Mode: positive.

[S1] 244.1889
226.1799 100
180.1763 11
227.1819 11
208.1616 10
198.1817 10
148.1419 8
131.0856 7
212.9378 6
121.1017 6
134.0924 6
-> Ion formula C13H26NO3+; adduct and structure open. Retention 583 s.
Candidates for C13H25NO3 [M+H]+, with the chance of each: 15% N-Undecanoylglycine, CCCCCCCCCCC(=O)NCC(=O)O; 85% none of these

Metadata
MS platform: maXis
Run type: medium control
Project: Lichen isolates
MassIVE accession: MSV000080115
